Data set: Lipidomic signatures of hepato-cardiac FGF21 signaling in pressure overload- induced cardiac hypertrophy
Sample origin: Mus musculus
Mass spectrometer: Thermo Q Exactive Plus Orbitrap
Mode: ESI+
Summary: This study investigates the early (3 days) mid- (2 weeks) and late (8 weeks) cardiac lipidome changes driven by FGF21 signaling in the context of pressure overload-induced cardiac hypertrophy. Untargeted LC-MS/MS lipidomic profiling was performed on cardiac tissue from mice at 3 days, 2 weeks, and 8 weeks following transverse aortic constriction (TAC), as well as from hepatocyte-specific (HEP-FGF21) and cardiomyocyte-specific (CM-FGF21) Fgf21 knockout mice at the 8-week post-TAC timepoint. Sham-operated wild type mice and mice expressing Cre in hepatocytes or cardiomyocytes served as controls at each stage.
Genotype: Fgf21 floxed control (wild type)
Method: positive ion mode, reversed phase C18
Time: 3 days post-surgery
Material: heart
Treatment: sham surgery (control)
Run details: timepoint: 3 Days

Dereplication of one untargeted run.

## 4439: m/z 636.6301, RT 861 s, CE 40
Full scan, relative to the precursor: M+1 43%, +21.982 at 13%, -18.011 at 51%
strong (>30%): 264.268 [C18H34N+]
medium (5-30%): 79.055 [C6H7+] 82.066 [C5H8N+] 250.252 252.268 [C17H34N+] 282.279 [C18H36NO+] 618.616
weak (<5%): 55.055 56.050 57.071 60.045 67.055 69.071 81.070 [C6H9+] 83.086 85.102 88.113 [C5H14N+] 93.070 [C7H9+] 95.074 95.086 96.081 [C6H10N+] 102.128 107.086 109.101 123.117 278.283 354.371 600.607
Interpretation: Cer 18:1;O2/23:0, C41H81NO3, [M+H]+; ceramide by its class-specific fragments.

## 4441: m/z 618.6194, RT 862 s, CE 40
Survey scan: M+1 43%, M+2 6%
strong (>30%): 264.268 [C18H34N+]
medium (5-30%): 82.066 [C5H8N+] 250.252 252.268 [C17H34N+] 282.278 618.617 [precursor]
weak (<5%): 55.055 56.050 [C3H6N+] 57.071 60.045 67.042 67.055 [C5H7+] 69.071 70.066 79.055 [C6H7+] 81.058 81.070 [C6H9+] 83.086 88.112 93.070 95.086 96.081 [C6H10N+] 102.128 107.086 121.101 278.284 354.372 600.605
Interpretation: Fragments are those of a ceramide. Mass fits Cer 18:1;O2/23:0, C41H81NO3, as [M+H-H2O]+. Double-bond positions are not determined.

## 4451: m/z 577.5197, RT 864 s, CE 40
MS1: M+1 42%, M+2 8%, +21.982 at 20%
strong (>30%): 57.071 [C4H9+] 81.070 [C6H9+] 95.086 [C7H11+] 577.518 [precursor]
medium (5-30%): 55.055 [C4H7+] 59.061 67.055 [C5H7+] 69.071 [C5H9+] 71.086 [C5H11+] 79.055 [C6H7+] 83.086 [C6H11+] 85.102 [C6H13+] 93.070 [C7H9+] 97.101 [C7H13+] 109.101 [C8H13+] 121.101 [C9H13+] 123.117 [C9H15+] 135.116 [C10H15+] 239.236 [C16H31O+] 265.253 [C18H33O+]
weak (<5%): 53.039 [C4H5+] 88.113 91.055 [C7H7+] 107.086 [C8H11+] 149.133 [C11H17+] 151.148 [C11H19+] 247.245 314.086
Interpretation: Ion formula C37H69O4+; adduct and structure open. (p = 1.00)

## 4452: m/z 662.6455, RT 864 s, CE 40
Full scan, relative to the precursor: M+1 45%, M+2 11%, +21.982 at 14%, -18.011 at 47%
strong (>30%): 264.268 [C18H34N+]
medium (5-30%): 67.055 [C5H7+] 69.071 [C5H9+] 79.055 [C6H7+] 81.070 [C6H9+] 82.066 [C5H8N+] 88.113 [C5H14N+] 96.081 [C6H10N+] 252.268 [C17H34N+] 262.252 [C18H32N+] 278.284 [C19H36N+] 282.278 [C18H36NO+] 644.633 [C43H82NO2+]
weak (<5%): 55.055 56.050 [C3H6N+] 57.071 59.061 60.045 68.939 91.055 93.071 [C7H9+] 95.073 95.086 102.128 109.101 358.250 492.197 626.619
Interpretation: ceramide; Cer 18:1;O2/25:1; C43H83NO3; [M+H]+. Double-bond positions are not determined.

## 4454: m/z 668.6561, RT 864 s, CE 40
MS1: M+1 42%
strong (>30%): 60.045 [C2H6NO+] 264.268 [C18H34N+] 282.278 [C18H36NO+] 650.644 [C42H84NO3+]
medium (5-30%): 55.055 [C4H7+] 56.050 [C3H6N+] 57.071 [C4H9+] 67.055 [C5H7+] 69.071 [C5H9+] 71.086 [C5H11+] 79.055 [C6H7+] 81.070 [C6H9+] 82.066 [C5H8N+] 83.086 [C6H11+] 86.060 [C4H8NO+] 88.113 [C5H14N+] 93.070 [C7H9+] 95.086 [C7H11+] 102.128 [C6H16N+] 109.102 [C8H13+] 252.269 [C17H34N+] 265.253 [C18H33O+] 300.288 318.299 368.388 [C24H50NO+] 632.633 [C42H82NO2+] 668.657 [precursor]
weak (<5%): 270.279 [C17H36NO+]
Interpretation: Ion C42H86NO4+, likely [M+H]+ of C42H85NO4; structure open. (p = 0.99)

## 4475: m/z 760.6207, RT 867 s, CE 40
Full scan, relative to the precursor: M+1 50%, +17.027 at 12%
strong (>30%): 184.073 [C5H15NO4P+]
medium (5-30%): 57.071 [C4H9+] 60.081 [C3H10N+] 81.070 [C6H9+] 86.097 [C5H12N+] 95.086 [C7H11+] 125.000 [C2H6O4P+] 341.304 369.336 [C23H45O3+]
weak (<5%): 55.055 57.034 67.055 [C5H7+] 69.070 71.073 71.086 83.086 84.081 85.102 88.112 [C5H14N+] 93.070 98.985 104.107 109.101 133.086 185.077 392.292 420.323 [C22H47NO4P+] 619.597
Interpretation: Lipid: PC O-35:1 (C43H86NO7P, [M+H]+).

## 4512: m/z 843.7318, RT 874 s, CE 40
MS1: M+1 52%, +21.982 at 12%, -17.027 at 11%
strong (>30%): 184.073 [C5H15NO4P+]
medium (5-30%): 60.082 [C3H10N+] 86.097 [C5H12N+] 125.000 [C2H6O4P+]
weak (<5%): 71.074 98.985 104.107
Interpretation: Fragments are those of a sphingomyelin. Mass fits SM 44:1;O2, C49H99N2O6P, as [M+H]+.

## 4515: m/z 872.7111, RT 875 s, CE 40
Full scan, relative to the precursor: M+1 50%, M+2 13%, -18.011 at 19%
strong (>30%): 184.073 [C5H15NO4P+]
medium (5-30%): 86.097 [C5H12N+] 125.000 [C2H6O4P+]
weak (<5%): 71.074 98.985 104.107 872.709 [precursor]
Interpretation: Fragments are those of a phosphatidylcholine. Mass fits PC 42:1, C50H98NO8P, as [M+H]+.

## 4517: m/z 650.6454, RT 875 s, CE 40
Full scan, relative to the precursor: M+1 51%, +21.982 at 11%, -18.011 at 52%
strong (>30%): 264.268 [C18H34N+]
medium (5-30%): 67.055 [C5H7+] 82.066 [C5H8N+] 252.268 282.279 [C18H36NO+] 632.633 [C42H82NO2+]
weak (<5%): 55.055 56.050 57.071 69.070 79.055 [C6H7+] 81.058 81.071 83.086 88.112 93.070 95.086 96.081 97.101 107.086 109.101 121.101 278.282 368.387 602.622 614.624
Interpretation: Fragments are those of a ceramide. Mass fits Cer 18:1;O2/24:0, C42H83NO3, as [M+H]+.

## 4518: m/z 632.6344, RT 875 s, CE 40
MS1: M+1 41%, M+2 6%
strong (>30%): 264.268 [C18H34N+]
medium (5-30%): 82.066 [C5H8N+] 252.268 [C17H34N+] 282.278 [C18H36NO+] 632.633 [precursor]
weak (<5%): 55.055 56.050 57.071 60.045 67.055 69.071 71.086 79.055 [C6H7+] 81.058 81.070 83.086 88.112 93.070 95.073 95.086 96.081 102.128 107.086 121.101 368.387 602.625 614.622
Interpretation: Ion formula C42H82NO2+; adduct and structure open. Class: Sphingolipids. (p = 1.00)

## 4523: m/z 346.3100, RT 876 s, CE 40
strong (>30%): 58.066 [C3H8N+] 91.055 [C7H7+] 105.070 [C8H9+] 119.086 [C9H11+] 133.065 [C9H9O+] 346.310 [precursor]
medium (5-30%): 60.082 [C3H10N+] 74.097 [C4H12N+] 88.113 [C5H14N+] 101.059 138.168 212.237 [C14H30N+] 249.152 301.954
weak (<5%): 74.102 138.054
Interpretation: Ion formula C23H40NO+; adduct and structure open. (p = 0.98)

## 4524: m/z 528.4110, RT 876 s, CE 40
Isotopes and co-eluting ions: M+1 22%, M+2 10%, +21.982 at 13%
strong (>30%): 88.113 89.060 [C4H9O2+] 102.128 133.086 [C6H13O3+]
medium (5-30%): 57.071 [C4H9+] 60.081 71.086 [C5H11+] 74.097 84.081 85.102 [C6H13+] 87.044 [C4H7O2+] 112.150 177.112 [C8H17O4+] 221.137 267.976 283.175 [C12H27O7+] 283.737 365.980 367.307 371.226 455.334 463.353 511.750
Interpretation: Ion formula C26H58NO9+; adduct and structure open. (p = 0.92)

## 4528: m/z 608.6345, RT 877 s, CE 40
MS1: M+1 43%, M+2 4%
strong (>30%): 268.299 [C18H38N+]
medium (5-30%): 55.055 [C4H7+] 57.071 [C4H9+] 69.071 [C5H9+] 83.086 [C6H11+] 97.102 [C7H13+] 286.310 [C18H40NO+] 340.357 [C22H46NO+] 590.624 [C40H80NO+] 608.639 [precursor]
weak (<5%): 58.066 71.086 81.070 85.102 88.076 88.113 [C5H14N+] 95.086 111.117 114.131 184.073 234.237 296.330 510.425 591.360
Interpretation: Ion C40H82NO2+, likely [M+H]+ of C40H81NO2; structure open. (p = 0.86).
Candidates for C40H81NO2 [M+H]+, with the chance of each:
  N-[(2S,3R)-3-hydroxyoctadecan-2-yl]docosanamide, CCCCCCCCCCCCCCCCCCCCCC(=O)NC(C)C(O)CCCCCCCCCCCCCCC 0.30
  none of these 0.70

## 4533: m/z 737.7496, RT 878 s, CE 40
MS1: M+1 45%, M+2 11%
strong (>30%): 88.113 [C5H14N+]
medium (5-30%): 264.268 [C18H34N+]
weak (<5%): 74.097 82.066 632.637
Interpretation: Best formula C47H96N2O3 as [M+H]+; not identified further.

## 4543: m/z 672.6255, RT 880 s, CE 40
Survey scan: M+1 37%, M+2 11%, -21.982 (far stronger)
strong (>30%): 672.625 [precursor]
medium (5-30%): 88.113 [C5H14N+]
weak (<5%): 71.045 89.060 91.055 [C7H7+] 102.128 [C6H16N+] 196.018 273.714 302.982 477.999 498.217 590.127 640.444
Interpretation: [M+Na]+ of Cer 42:1;O2, C42H83NO3. Another ion of the same compound would help confirm this. (p = 0.91)

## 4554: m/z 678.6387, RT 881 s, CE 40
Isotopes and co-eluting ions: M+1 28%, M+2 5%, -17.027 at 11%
strong (>30%): 88.113
medium (5-30%): 55.055 [C4H7+] 55.059 57.071 [C4H9+] 60.082 67.055 [C5H7+] 69.070 [C5H9+] 81.070 [C6H9+] 89.060 95.086 [C7H11+] 102.128 106.130 184.074 [C9H12O4+•] 284.186 [C15H26NO4+] 396.468 416.251
Interpretation: Level 4: C43H84NO4+.

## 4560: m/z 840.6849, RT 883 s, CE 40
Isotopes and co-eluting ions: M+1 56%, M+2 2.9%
strong (>30%): 60.082 [C3H10N+] 67.055 [C5H7+] 81.070 [C6H9+] 88.112 [C5H14N+] 93.070 [C7H9+] 95.086 [C7H11+] 102.128 [C6H16N+] 109.101 [C8H13+] 184.073 [C5H15NO4P+] 197.081 [C10H13O4+]
medium (5-30%): 79.055 [C6H7+] 80.038 81.066 91.055 [C7H7+] 105.070 [C8H9+] 107.086 [C8H11+] 121.101 [C9H13+] 123.117 [C9H15+] 135.117 [C10H15+] 135.156 147.117 [C11H15+] 237.112 [C13H17O4+] 254.872 666.976
Interpretation: Formula only (level 4): ion C49H95NO7P+; adduct uncertain.

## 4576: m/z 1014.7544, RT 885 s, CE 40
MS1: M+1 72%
strong (>30%): 79.055 [C6H7+] 91.055 [C7H7+] 93.070 [C7H9+] 105.070 [C8H9+] 117.070 [C9H9+] 119.086 [C9H11+] 131.085 [C10H11+] 669.488 [C45H65O4+] 695.503 [C47H67O4+]
medium (5-30%): 81.071 [C6H9+] 95.086 [C7H11+] 107.086 [C8H11+] 115.054 [C9H7+] 121.101 [C9H13+] 128.062 129.070 [C10H9+] 133.101 [C10H13+] 141.070 [C11H9+] 143.085 [C11H11+] 145.101 [C11H13+] 157.101 [C12H13+] 159.117 [C12H15+] 171.116 173.132 [C13H17+] 201.163 282.277 310.310 [C20H40NO+] 385.272
Interpretation: Ion formula probably C67H100NO6+.

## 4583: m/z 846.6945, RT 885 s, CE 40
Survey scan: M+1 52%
strong (>30%): 184.073 [C5H15NO4P+]
medium (5-30%): 60.082 [C3H10N+] 86.097 [C5H12N+] 125.000 [C2H6O4P+]
weak (<5%): 67.055 71.074 81.070 88.112 98.984 102.128 104.107 185.077 204.155 225.041 295.103 637.369 846.685
Interpretation: [M+H]+ of PC 40:0, C48H96NO8P (rule-based lipid annotation).

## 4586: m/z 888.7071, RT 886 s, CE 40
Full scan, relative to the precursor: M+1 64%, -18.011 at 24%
strong (>30%): 67.055 [C5H7+] 79.055 [C6H7+] 81.070 [C6H9+] 88.113 91.055 [C7H7+] 95.086 [C7H11+] 543.442 [C35H59O4+] 647.503 [C43H67O4+]
medium (5-30%): 69.071 [C5H9+] 83.086 [C6H11+] 93.070 [C7H9+] 97.065 [C6H9O+] 102.128 105.070 [C8H9+] 107.086 [C8H11+] 109.101 [C8H13+] 117.070 [C9H9+] 119.086 [C9H11+] 121.101 [C9H13+] 123.117 [C9H15+] 129.070 [C10H9+] 131.086 [C10H11+] 133.101 [C10H13+] 145.101 [C11H13+] 184.073 [C9H12O4+•] 189.163 [C14H21+] 337.274 [C21H37O3+] 591.438
Interpretation: Ion formula C57H94NO6+; adduct and structure open. Class: Glycerolipids. (p = 0.92)

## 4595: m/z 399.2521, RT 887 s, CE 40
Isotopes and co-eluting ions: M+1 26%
strong (>30%): 197.080 [C10H13O4+] 399.252 [precursor]
medium (5-30%): 67.055 [C5H7+] 69.071 [C5H9+] 79.055 [C6H7+] 81.070 [C6H9+] 91.055 [C7H7+] 93.070 [C7H9+] 95.086 [C7H11+] 105.070 [C8H9+] 107.086 [C8H11+] 109.101 [C8H13+] 119.086 [C9H11+] 121.101 [C9H13+] 133.101 [C10H13+] 135.116 [C10H15+] 147.117 [C11H15+] 149.132 [C11H17+] 151.075 [C9H11O2+] 154.062 [C8H10O3+•] 169.086 [C9H13O3+] 181.085 [C10H13O3+] 182.057 189.163 [C14H21+] 231.101 353.247 [C24H33O2+] 367.226 [C24H31O3+] 381.241 [C25H33O3+]
Interpretation: Ion formula C25H35O4+; adduct and structure open. (p = 0.98)

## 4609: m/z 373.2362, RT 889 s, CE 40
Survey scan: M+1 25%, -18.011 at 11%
strong (>30%): 197.080 [C10H13O4+] 373.236 [precursor]
medium (5-30%): 67.055 [C5H7+] 81.070 [C6H9+] 93.070 [C7H9+] 95.086 [C7H11+] 107.086 [C8H11+] 109.101 [C8H13+] 119.086 [C9H11+] 121.101 [C9H13+] 123.117 [C9H15+] 151.075 [C9H11O2+] 154.062 [C8H10O3+•] 163.148 [C12H19+] 167.070 [C9H11O3+] 169.086 [C9H13O3+] 181.085 182.057 195.100 211.096 [C11H15O4+] 217.085 231.100 237.112 [C13H17O4+] 323.199 327.231 341.210 355.226 [C23H31O3+]
weak (<5%): 223.095
Interpretation: Ion formula C23H33O4+; adduct and structure open. (p = 0.98).
Candidates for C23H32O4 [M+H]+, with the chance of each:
  Metachromin T, COc1cc(OC)c2c(c1O)C=CC(C)(CCC1(C)CCC=C(C)C1C)O2 0.05
  CC=C(CC1=C(C)C(=O)C(OC)=C(OC)C1=O)CC(C)(C)CC=C1CC1C 0.04
  COC1=CC(=O)C(OC)=C(CC2(C)C(C)CCC3(C)C(C)=CCCC32)C1=O 0.03
  none of these 0.88
